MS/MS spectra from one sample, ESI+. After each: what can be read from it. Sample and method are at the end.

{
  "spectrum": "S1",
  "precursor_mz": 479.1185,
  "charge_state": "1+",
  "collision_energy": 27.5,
  "msms": {"61.0292": [2, "C2H5O2+"],"69.0342": [4, "C4H5O+"],"81.0340": [2, "C5H5O+"],"85.0290": [10, "C4H5O2+"],"92.0261": 1,"97.0288": [4, "C5H5O2+"],"121.0286": [1, "C7H5O2+"],"127.0389": [2, "C6H7O3+"],"145.0493": [1, "C6H9O4+"],"153.0181": [9, "C7H5O4+"],"217.0494": [1, "C12H9O4+"],"228.0414": 1,"229.0494": [4, "C13H9O4+"],"245.0443": [1, "C13H9O5+"],"246.0519": 2,"257.0443": [3, "C14H9O5+"],"273.0389": [2, "C14H9O6+"],"274.0468": 4,"285.0390": [5, "C15H9O6+ (loss of C7H14O6)"],"302.0417": [14, "C15H10O7+•"],"317.0651": [100, "C16H13O7+ (loss of C6H10O5)"],"318.0688": 2}
}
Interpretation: C22H22O12, seen as [M+H]+. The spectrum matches Isorhamnetin-3-O-glucoside, COc1cc(-c2oc3cc(O)cc(O)c3c(=O)c2OC2OC(CO)C(O)C(O)C2O)ccc1O (MSI level 2). Regioisomers cannot be ruled out by MS2. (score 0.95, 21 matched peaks).

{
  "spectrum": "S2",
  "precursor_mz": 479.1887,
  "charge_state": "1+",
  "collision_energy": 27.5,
  "msms": {"67.0549": [2, "C5H7+"],"79.0549": 1,"81.0341": [1, "C5H5O+"],"81.0704": [1, "C6H9+"],"85.0288": 1,"91.0548": [1, "C7H7+"],"93.0703": 1,"95.0858": 1,"105.0701": [1, "C8H9+"],"109.0650": 1,"123.0806": [2, "C8H11O+"],"131.0854": 1,"133.1014": [2, "C10H13+"],"231.1355": [5, "C13H20NaO2+"],"245.0630": [2, "C8H14NaO7+"],"259.1308": [2, "C14H20NaO3+"],"289.0525": [5, "C9H14NaO9+ (loss of C13H18O)"],"317.0649": 1,"393.1876": [10, "C19H30NaO7+ (loss of C3H2O3)"],"435.1986": [33, "C21H32NaO8+ (loss of CO2)"],"436.2013": 1,"479.1886": [100, "C22H32NaO10+ (precursor)"]}
}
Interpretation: Likely formula C22H32O10 ([M+Na]+, ion C22H32NaO10+). Estimated probability 0.96.
Structure candidates for C22H32O10 [M+Na]+, most likely first: CC1=CC(=O)CC(C)(C)C1C=CC(C)OC1OC(COC(=O)CC(=O)O)C(O)C(O)C1O (in silico): 0.10 | other: 0.90

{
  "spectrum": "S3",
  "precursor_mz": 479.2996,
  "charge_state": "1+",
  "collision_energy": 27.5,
  "msms": {"55.0551": [47, "C4H7+"],"57.0343": [51, "C3H5O+"],"67.0550": [100, "C5H7+"],"69.0342": [85, "C4H5O+"],"79.0549": [81, "C6H7+"],"81.0341": [61, "C5H5O+"],"81.0705": [89, "C6H9+"],"85.0290": [39, "C4H5O2+"],"91.0547": [66, "C7H7+"],"93.0704": [71, "C7H9+"],"95.0860": [71, "C7H11+"],"105.0702": [62, "C8H9+"],"107.0858": [39, "C8H11+"],"109.0286": [39, "C6H5O2+"],"119.0858": [59, "C9H11+"],"121.1014": [34, "C9H13+"],"131.0856": [52, "C10H11+"],"133.1012": [35, "C10H13+"],"145.1011": [39, "C11H13+"],"159.1170": [35, "C12H15+"],"461.2893": [46, "C27H41O6+ (loss of H2O)"],"479.2996": [70, "C27H43O7+ (precursor)"]}
}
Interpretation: Composition C27H43O7+; not identified further. Estimated probability 0.93.

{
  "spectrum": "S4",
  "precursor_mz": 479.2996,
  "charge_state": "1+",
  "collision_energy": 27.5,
  "msms": {"55.0550": [35, "C4H7+"],"57.0343": [46, "C3H5O+"],"67.0549": [99, "C5H7+"],"69.0342": [51, "C4H5O+"],"69.0706": [31, "C5H9+"],"79.0548": [70, "C6H7+"],"81.0341": [54, "C5H5O+"],"81.0704": [100, "C6H9+"],"85.0289": [37, "C4H5O2+"],"91.0547": [75, "C7H7+"],"93.0703": [77, "C7H9+"],"95.0859": [67, "C7H11+"],"105.0701": [69, "C8H9+"],"107.0858": [43, "C8H11+"],"117.0700": [35, "C9H9+"],"119.0858": [48, "C9H11+"],"121.1013": [35, "C9H13+"],"131.0854": [47, "C10H11+"],"133.1011": [34, "C10H13+"],"145.1011": [38, "C11H13+"],"461.2890": [51, "C27H41O6+ (loss of H2O)"],"479.3004": [68, "C27H43O7+ (precursor)"]}
}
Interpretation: Composition C27H43O7+; not identified further. Estimated probability 0.93.

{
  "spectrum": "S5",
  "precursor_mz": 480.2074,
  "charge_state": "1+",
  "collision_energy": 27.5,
  "msms": {"67.0549": [9, "C5H7+"],"69.0342": [12, "C4H5O+"],"79.0547": [9, "C6H7+"],"81.0340": [20, "C5H5O+"],"81.0705": [28, "C6H9+"],"85.0290": [26, "C4H5O2+"],"87.0082": [12, "C3H3O3+"],"93.0704": [12, "C7H9+"],"97.0290": [23, "C5H5O2+"],"107.0858": [14, "C8H11+"],"109.0289": [14, "C6H5O2+"],"109.0649": [16, "C7H9O+"],"123.0439": [10, "C7H7O2+"],"123.1169": [36, "C9H15+"],"127.0388": [20, "C6H7O3+"],"133.1010": [14, "C10H13+"],"145.0495": [10, "C6H9O4+"],"151.1117": [65, "C10H15O+"],"161.0962": [12, "C11H13O+"],"179.1064": [77, "C11H15O2+"],"197.1172": [100, "C11H17O3+"],"215.1278": [57, "C11H19O4+"]}
}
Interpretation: Composition C20H34NO12+; not identified further. Estimated probability 0.99.

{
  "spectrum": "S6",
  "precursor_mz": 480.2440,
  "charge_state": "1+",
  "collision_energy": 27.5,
  "msms": {"67.0549": [5, "C5H7+"],"70.0658": 4,"79.0549": [6, "C6H7+"],"81.0341": [4, "C5H5O+"],"81.0706": [8, "C6H9+"],"83.0862": [4, "C6H11+"],"85.0289": [9, "C4H5O2+"],"93.0705": [11, "C7H9+"],"95.0862": [13, "C7H11+"],"97.0288": [6, "C5H5O2+"],"107.0860": [10, "C8H11+"],"121.1016": [7, "C9H13+"],"125.0596": [5, "C7H9O2+"],"135.1168": [23, "C10H15+"],"145.1012": [11, "C11H13+"],"163.1117": [33, "C11H15O+"],"181.1218": [6, "C11H17O2+"],"227.1277": [45, "C12H19O4+"],"283.1538": [100, "C15H23O5+ (loss of C6H15NO6)"],"304.0528": 5,"317.0646": 15,"318.0687": 37}
}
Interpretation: Likely formula C21H34O11 ([M+NH4]+, ion C21H38NO11+). Estimated probability 0.96.

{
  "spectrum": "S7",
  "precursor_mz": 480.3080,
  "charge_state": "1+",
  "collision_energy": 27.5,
  "msms": {"55.0550": 2,"56.0503": 1,"58.0657": 2,"60.0816": [16, "C3H10N+"],"67.0549": 2,"69.0707": 2,"71.0737": 7,"79.0548": 1,"81.0704": 1,"86.0969": [49, "C5H12N+"],"93.0703": 1,"95.0859": 1,"98.9845": [4, "H4O4P+"],"104.1073": [100, "C5H14NO+"],"121.1016": 1,"124.9998": [28, "C2H6O4P+"],"163.0388": 3,"184.0732": [100, "C5H15NO4P+"],"207.0648": 3,"300.2892": 1,"462.2975": [8, "C23H45NO6P+ (loss of H2O)"],"480.3076": [23, "C23H47NO7P+ (precursor)"]}
}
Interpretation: LPC 15:1, C23H46NO7P, [M+H]+; lysophosphatidylcholine by its class-specific fragments.

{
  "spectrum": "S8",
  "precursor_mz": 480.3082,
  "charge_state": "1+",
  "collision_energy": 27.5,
  "msms": {"55.0550": 3,"58.0661": 2,"60.0816": [18, "C3H10N+"],"67.0550": 4,"69.0706": 2,"71.0736": 6,"79.0550": 3,"81.0704": [4, "C6H9+"],"83.0861": 2,"85.0290": 2,"86.0970": [48, "C5H12N+"],"93.0704": 2,"98.9845": [4, "H4O4P+"],"104.1073": [98, "C5H14NO+"],"107.0857": 2,"121.1013": 2,"124.9999": [26, "C2H6O4P+"],"163.0394": 2,"184.0732": [100, "C5H15NO4P+"],"258.1095": 2,"462.2974": [8, "C23H45NO6P+ (loss of H2O)"],"480.3075": [26, "C23H47NO7P+ (precursor)"]}
}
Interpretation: [M+H]+ of LPC 15:1, C23H46NO7P (rule-based lipid annotation). Double-bond position and branching are not determined.

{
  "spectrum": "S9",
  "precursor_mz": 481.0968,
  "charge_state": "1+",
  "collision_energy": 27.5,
  "msms": {"69.0343": [3, "C4H5O+"],"70.0658": 5,"81.0341": [3, "C5H5O+"],"84.0450": 2,"85.0290": [10, "C4H5O2+"],"86.0971": 6,"97.0290": [4, "C5H5O2+"],"120.0808": 15,"121.0649": 6,"127.0392": [3, "C6H7O3+"],"137.0233": [13, "C7H5O3+"],"153.0186": [4, "C7H5O4+"],"169.0133": 4,"212.1048": 3,"244.0787": 5,"245.0442": [5, "C13H9O5+"],"245.0818": 8,"273.0388": [9, "C14H9O6+"],"301.0336": [11, "C15H9O7+ (loss of C6H12O6)"],"303.0491": 2,"319.0445": [100, "C15H11O8+ (loss of C6H10O5)"],"320.0469": 3}
}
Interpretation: Level 3: C21H20O13 | [M+H]+ | Myricetin-3-O-galactoside or isomer | O=c1c(OC2OC(CO)C(O)C(O)C2O)c(-c2cc(O)c(O)c(O)c2)oc2cc(O)cc(O)c12 The spectrum does not separate it from Gossypin (O=c1c(O)c(-c2ccc(O)c(O)c2)oc2c(OC3OC(CO)C(O)C(O)C3O)c(O)cc(O)c12). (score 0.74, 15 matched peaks).

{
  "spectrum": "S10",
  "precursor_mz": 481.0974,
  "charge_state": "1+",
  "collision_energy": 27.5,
  "msms": {"68.9979": [2, "C3HO2+"],"69.0342": [3, "C4H5O+"],"70.0658": 2,"81.0340": [3, "C5H5O+"],"85.0290": [11, "C4H5O2+"],"86.0972": 4,"97.0288": [4, "C5H5O2+"],"109.0289": [3, "C6H5O2+"],"111.0078": [3, "C5H3O3+"],"120.0809": 2,"127.0390": [3, "C6H7O3+"],"137.0232": [4, "C7H5O3+"],"153.0181": [11, "C7H5O4+"],"165.0184": [4, "C8H5O4+"],"217.0494": [5, "C12H9O4+"],"245.0436": [6, "C13H9O5+"],"273.0383": 6,"311.0539": 2,"315.0498": 2,"319.0446": [100, "C15H11O8+ (loss of C6H10O5)"],"320.0473": 2,"448.0988": 2}
}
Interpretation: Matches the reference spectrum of Myricetin-3-O-galactoside. Formula C21H20O13, ion [M+H]+, structure O=c1c(OC2OC(CO)C(O)C(O)C2O)c(-c2cc(O)c(O)c(O)c2)oc2cc(O)cc(O)c12. A positional isomer or stereoisomer could give the same spectrum. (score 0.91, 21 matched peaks).

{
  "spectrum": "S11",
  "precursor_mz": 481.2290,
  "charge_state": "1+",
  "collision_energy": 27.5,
  "msms": {"60.0452": [6, "C2H6NO+"],"86.0970": [22, "C5H12N+"],"87.0558": [5, "C3H7N2O+"],"103.0545": 3,"120.0809": [100, "C8H10N+"],"121.0842": 1,"128.1070": 3,"173.1284": [28, "C8H17N2O2+"],"201.1232": [11, "C9H17N2O3+"],"281.1130": [29, "C13H17N2O5+"],"303.1715": 2,"319.0436": 3,"348.1924": 1}
}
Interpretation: Likely formula C22H32N4O8 ([M+H]+, ion C22H33N4O8+). Estimated probability 0.99.
Structure candidates for C22H32N4O8 [M+H]+, most likely first: CC(C)CC(NC(=O)C(N)CO)C(=O)NC(Cc1ccccc1)C(=O)NC(CC(=O)O)C(=O)O (in silico): 0.15 | CCC(C)C(NC(=O)C(N)CO)C(=O)NC(Cc1ccccc1)C(=O)NC(CC(=O)O)C(=O)O (in silico): 0.06 | other: 0.79

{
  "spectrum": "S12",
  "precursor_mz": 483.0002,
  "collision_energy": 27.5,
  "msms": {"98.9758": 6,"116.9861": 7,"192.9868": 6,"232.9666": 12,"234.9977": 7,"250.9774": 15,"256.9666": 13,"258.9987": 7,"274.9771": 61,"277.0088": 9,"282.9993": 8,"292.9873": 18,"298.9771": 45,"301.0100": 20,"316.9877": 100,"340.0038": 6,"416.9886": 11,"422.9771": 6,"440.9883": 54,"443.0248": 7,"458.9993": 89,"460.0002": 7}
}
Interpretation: No confident match or formula.

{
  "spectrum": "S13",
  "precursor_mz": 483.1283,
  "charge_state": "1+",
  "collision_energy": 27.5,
  "msms": {"153.0177": [7, "C7H5O4+"],"216.0414": 2,"242.0578": 2,"243.0645": 3,"257.0439": 3,"258.0528": 2,"269.0448": 3,"270.0526": 4,"283.0600": 4,"286.0833": 6,"287.0549": 7,"299.0544": 4,"313.0697": 8,"314.0781": 57,"315.0500": 14,"315.0844": 4,"316.0564": 3,"394.0683": 4,"437.0855": [21, "C17H10FN10O4+ (loss of C2H6O)"],"451.1030": [3, "C18H12FN10O4+ (loss of CH4O)"],"465.1170": [18, "C19H14FN10O4+ (loss of H2O)"],"483.1285": [100, "C19H16FN10O5+ (precursor)"]}
}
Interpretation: C19H16FN10O5+ fits the precursor and fragments; [M+H]+ of C19H15FN10O5. Structure not assigned.

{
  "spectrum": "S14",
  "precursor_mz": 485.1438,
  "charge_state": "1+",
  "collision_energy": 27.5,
  "msms": {"65.0393": 2,"89.0390": 2,"91.0547": [14, "C7H7+"],"109.0286": 1,"117.0337": [8, "C8H5O+"],"119.0492": [30, "C8H7O+"],"127.0391": 2,"145.0283": [16, "C9H5O2+"],"147.0439": [100, "C9H7O2+"],"148.0475": 1,"149.0594": 2,"177.0545": [34, "C10H9O3+"]}
}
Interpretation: Composition C25H25O10+; not identified further. Likely class: Cinnamic acids and derivatives. Estimated probability 1.00.

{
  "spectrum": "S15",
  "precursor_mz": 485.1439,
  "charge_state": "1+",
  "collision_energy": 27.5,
  "msms": {"65.0394": 1,"81.0341": 1,"81.0706": [2, "C6H9+"],"85.0291": 1,"89.0390": 6,"91.0547": [13, "C7H7+"],"95.0859": 1,"109.0286": 1,"109.1015": 1,"117.0337": 15,"119.0493": [28, "C8H7O+"],"134.0360": 1,"135.0439": 1,"145.0283": 38,"147.0439": [100, "C9H7O2+"],"148.0476": 1,"149.0596": [6, "C9H9O2+"],"177.0545": [80, "C10H9O3+"],"186.0544": 1}
}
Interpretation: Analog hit: 1-O-Cinnamoyl-6-O-p-coumaroyl-b-D-glucopyranose | O=C(C=Cc1ccc(O)cc1)OCC1OC(OC(=O)C=Cc2ccccc2)C(O)C(O)C1O | [M+H-H2O]+ | delta +46.0055 | +CH2O2. Ion formula C25H25O10+. Treat the relationship as a lead only. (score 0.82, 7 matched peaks).

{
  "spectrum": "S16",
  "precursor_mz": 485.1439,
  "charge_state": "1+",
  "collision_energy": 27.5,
  "msms": {"65.0394": 1,"67.0184": 1,"81.0340": 1,"81.0706": [1, "C6H9+"],"89.0390": 5,"91.0547": [11, "C7H7+"],"109.0285": 2,"117.0336": 18,"119.0493": [25, "C8H7O+"],"127.0388": 2,"134.0362": 1,"135.0441": 2,"145.0283": 44,"147.0439": [89, "C9H7O2+"],"149.0596": [6, "C9H9O2+"],"177.0545": [100, "C10H9O3+"],"178.0579": 1,"186.0549": 2,"303.0861": 3}
}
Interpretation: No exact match. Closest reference: 1-O-Cinnamoyl-6-O-p-coumaroyl-b-D-glucopyranose, O=C(C=Cc1ccc(O)cc1)OCC1OC(OC(=O)C=Cc2ccccc2)C(O)C(O)C1O ([M+H-H2O]+ 439.1387), shifted by +46.0055 (+CH2O2). That gives C25H25O10+. Treat the relationship as a lead only. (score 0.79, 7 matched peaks).

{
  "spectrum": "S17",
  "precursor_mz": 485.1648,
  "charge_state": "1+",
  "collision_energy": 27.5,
  "msms": {"85.0289": [11, "C4H5O2+"],"147.0441": [19, "C9H7O2+"],"159.0440": [14, "C10H7O2+"],"163.0389": [14, "C9H7O3+"],"175.0389": [17, "C10H7O3+"],"177.0545": [42, "C10H9O3+"],"181.0492": [16, "C9H9O4+"],"187.0388": [14, "C11H7O3+"],"193.0494": [40, "C10H9O4+"],"201.0542": [21, "C12H9O3+"],"205.0494": [40, "C11H9O4+"],"219.0649": [32, "C12H11O4+"],"223.0599": [100, "C11H11O5+"],"225.0544": [13, "C14H9O3+"],"229.0492": [17, "C13H9O4+"],"243.0652": [27, "C14H11O4+"],"247.0600": [94, "C13H11O5+"],"271.0598": 28,"279.1242": 11,"289.0702": [85, "C15H13O6+ (loss of C7H16O6)"],"393.0804": 27,"411.0918": [61, "C18H19O11+ (loss of C4H10O)"]}
}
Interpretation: Likely formula C22H28O12 ([M+H]+, ion C22H29O12+). Estimated probability 0.99.

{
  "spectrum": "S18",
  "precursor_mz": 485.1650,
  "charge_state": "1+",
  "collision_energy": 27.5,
  "msms": {"119.0496": [11, "C8H7O+"],"135.0444": [11, "C8H7O2+"],"147.0439": [26, "C9H7O2+"],"159.0442": [16, "C10H7O2+"],"163.0389": [11, "C9H7O3+"],"175.0389": [15, "C10H7O3+"],"177.0546": [41, "C10H9O3+"],"181.0495": [18, "C9H9O4+"],"187.0388": [17, "C11H7O3+"],"193.0494": [43, "C10H9O4+"],"201.0547": [21, "C12H9O3+"],"205.0495": [35, "C11H9O4+"],"219.0650": [33, "C12H11O4+"],"223.0599": [100, "C11H11O5+"],"229.0496": [14, "C13H9O4+"],"243.0654": [30, "C14H11O4+"],"247.0600": [85, "C13H11O5+"],"271.0598": 27,"279.1228": [11, "C15H19O5+"],"289.0704": [88, "C15H13O6+ (loss of C7H16O6)"],"393.0808": 30,"411.0919": [63, "C18H19O11+ (loss of C4H10O)"]}
}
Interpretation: Composition C22H29O12+; not identified further. Estimated probability 0.99.

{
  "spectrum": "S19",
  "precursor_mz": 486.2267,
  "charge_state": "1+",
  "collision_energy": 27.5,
  "msms": {"55.0551": [11, "C4H7+"],"58.9958": [17, "C2H3S+"],"67.0550": [41, "C5H7+"],"76.0222": [68, "C2H6NS+"],"79.0548": [11, "C6H7+"],"81.0706": [33, "C6H9+"],"84.0451": [21, "C4H6NO+"],"93.0703": [14, "C7H9+"],"95.0860": [53, "C7H11+"],"109.1015": [33, "C8H13+"],"116.0167": [25, "C4H6NOS+"],"119.0860": [11, "C9H11+"],"144.0116": [14, "C5H6NO2S+"],"151.1480": [17, "C11H19+"],"161.1323": [11, "C12H17+"],"162.0220": [45, "C5H8NO3S+"],"177.0549": [11, "C10H9O3+"],"179.0485": 100,"179.1429": [35, "C12H19O+"],"233.0587": [18, "C8H13N2O4S+"],"339.1730": [12, "C17H27N2O3S+ (loss of C5H9NO4)"],"411.1950": [20, "C20H31N2O5S+ (loss of C2H5NO2)"]}
}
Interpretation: Likely formula C22H35N3O7S ([M+H]+, ion C22H36N3O7S+). Estimated probability 0.90.
Structure candidates for C22H35N3O7S [M+H]+, most likely first: CCCCCCCC=CC=CC(=O)NC(CCC(=O)NC(CS)C(=O)NCC(=O)O)C(=O)O (in silico): 0.11 | CCCCCC=CC=CC(CC=O)SCC(NC(=O)CCC(N)C(=O)O)C(=O)NCC(=O)O (in silico): 0.03 | other: 0.86

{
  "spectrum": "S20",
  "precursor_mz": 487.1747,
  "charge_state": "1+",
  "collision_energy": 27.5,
  "msms": {"65.0393": 2,"91.0547": [16, "C7H7+"],"119.0493": [32, "C8H7O+"],"147.0439": [100, "C9H7O2+"],"148.0474": 2,"202.0775": 1,"203.0855": 2,"220.0884": 1,"231.0806": 2,"248.0829": 4,"263.1065": 3,"276.0775": 2,"277.0856": 1,"291.1012": [15, "C19H15O3+ (loss of C10H12O4)"],"293.0804": 1,"305.1172": 1,"323.1273": [10, "C20H19O4+ (loss of C9H8O3)"]}
}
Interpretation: Composition C29H27O7+; not identified further. Estimated probability 0.99.

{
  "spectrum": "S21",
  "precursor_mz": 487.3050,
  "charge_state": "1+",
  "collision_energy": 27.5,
  "msms": {"55.0551": [24, "C4H7+"],"67.0550": [77, "C5H7+"],"69.0706": [15, "C5H9+"],"79.0549": [100, "C6H7+"],"81.0705": [59, "C6H9+"],"83.0498": [17, "C5H7O+"],"91.0547": [80, "C7H7+"],"93.0704": [75, "C7H9+"],"95.0497": [30, "C6H7O+"],"95.0860": [37, "C7H11+"],"105.0702": [64, "C8H9+"],"107.0858": [28, "C8H11+"],"117.0702": [16, "C9H9+"],"119.0857": [36, "C9H11+"],"129.0699": [21, "C10H9+"],"133.1012": [16, "C10H13+"],"147.1167": [47, "C11H15+"],"161.1323": [24, "C12H17+"],"171.1167": [38, "C13H15+"],"189.1274": [18, "C13H17O+"],"207.1379": [43, "C13H19O2+"],"487.3053": [45, "C29H43O6+ (precursor)"]}
}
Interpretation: Composition C29H43O6+; not identified further. Estimated probability 0.95.

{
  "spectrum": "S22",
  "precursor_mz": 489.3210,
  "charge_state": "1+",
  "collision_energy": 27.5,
  "msms": {"55.0550": 2,"67.0550": [6, "C5H7+"],"81.0705": [7, "C6H9+"],"91.0548": 2,"93.0703": 4,"95.0860": [11, "C7H11+"],"105.0701": 2,"107.0859": 2,"109.1016": [7, "C8H13+"],"119.0857": 4,"122.0726": 1,"123.0806": 2,"123.1172": 3,"137.0960": [12, "C9H13O+"],"141.0907": 3,"149.0959": 3,"151.0752": 3,"165.0910": [100, "C10H13O2+"],"187.0959": 2,"203.1063": 4,"205.1221": [5, "C13H17O2+"],"337.2372": 2}
}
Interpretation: Composition C29H45O6+; not identified further. Estimated probability 0.99.

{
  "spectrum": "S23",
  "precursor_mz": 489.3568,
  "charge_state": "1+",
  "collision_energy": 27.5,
  "msms": {"55.0551": [18, "C4H7+"],"67.0550": [59, "C5H7+"],"69.0706": [14, "C5H9+"],"79.0548": [29, "C6H7+"],"81.0705": [34, "C6H9+"],"91.0547": [28, "C7H7+"],"93.0704": [33, "C7H9+"],"95.0860": [26, "C7H11+"],"105.0702": [25, "C8H9+"],"107.0858": [19, "C8H11+"],"109.1015": [36, "C8H13+"],"117.0699": [10, "C9H9+"],"119.0857": [29, "C9H11+"],"121.1014": [18, "C9H13+"],"131.0855": [17, "C10H11+"],"133.1012": [19, "C10H13+"],"145.1011": [21, "C11H13+"],"159.1168": [13, "C12H15+"],"379.2994": [11, "C27H39O+ (loss of C3H10O4)"],"397.3105": [18, "C27H41O2+ (loss of C3H8O3)"],"471.3473": [15, "C30H47O4+ (loss of H2O)"],"489.3586": [100, "C30H49O5+ (precursor)"]}
}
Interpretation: Composition C30H49O5+; not identified further. Estimated probability 1.00.

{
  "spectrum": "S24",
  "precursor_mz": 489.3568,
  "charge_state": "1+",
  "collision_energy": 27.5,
  "msms": {"55.0550": [18, "C4H7+"],"67.0549": [86, "C5H7+"],"69.0706": [15, "C5H9+"],"79.0548": [32, "C6H7+"],"81.0704": [40, "C6H9+"],"83.0860": [10, "C6H11+"],"91.0546": [26, "C7H7+"],"93.0703": [37, "C7H9+"],"95.0859": [31, "C7H11+"],"105.0701": [23, "C8H9+"],"107.0857": [21, "C8H11+"],"109.1014": [50, "C8H13+"],"119.0857": [28, "C9H11+"],"121.1012": [17, "C9H13+"],"131.0854": [17, "C10H11+"],"133.1010": [16, "C10H13+"],"145.1011": [16, "C11H13+"],"147.1168": [13, "C11H15+"],"173.1174": [11, "C9H17O3+"],"397.3091": [15, "C27H41O2+ (loss of C3H8O3)"],"471.3464": [10, "C30H47O4+ (loss of H2O)"],"489.3569": [100, "C30H49O5+ (precursor)"]}
}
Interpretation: Composition C30H49O5+; not identified further. Estimated probability 1.00.

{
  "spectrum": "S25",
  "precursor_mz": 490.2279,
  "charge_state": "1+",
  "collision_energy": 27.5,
  "msms": {"55.0185": [6, "C3H3O+"],"69.0342": [10, "C4H5O+"],"70.0657": 7,"81.0342": [10, "C5H5O+"],"85.0290": [29, "C4H5O2+"],"86.0968": 7,"87.0082": [12, "C3H3O3+"],"97.0287": [21, "C5H5O2+"],"99.0444": [8, "C5H7O2+"],"105.0186": [12, "C3H5O4+"],"109.0286": [11, "C6H5O2+"],"109.0650": [100, "C7H9O+"],"123.0802": [13, "C8H11O+"],"127.0390": [21, "C6H7O3+"],"131.0854": [7, "C10H11+"],"145.0493": [8, "C6H9O4+"],"149.0961": [19, "C10H13O+"],"159.0288": [6, "C6H7O5+"],"189.1274": [12, "C13H17O+"],"207.0963": 6,"207.1379": [62, "C13H19O2+"],"231.0500": [7, "C9H11O7+"]}
}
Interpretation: Composition C22H36NO11+; not identified further. Estimated probability 1.00.

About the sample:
Source given for the study: Cyperus rotundus
MS platform: Q Exactive
Data set: Reference metabolome of Cyperus rotundus, several tissues, redundant spectra removed
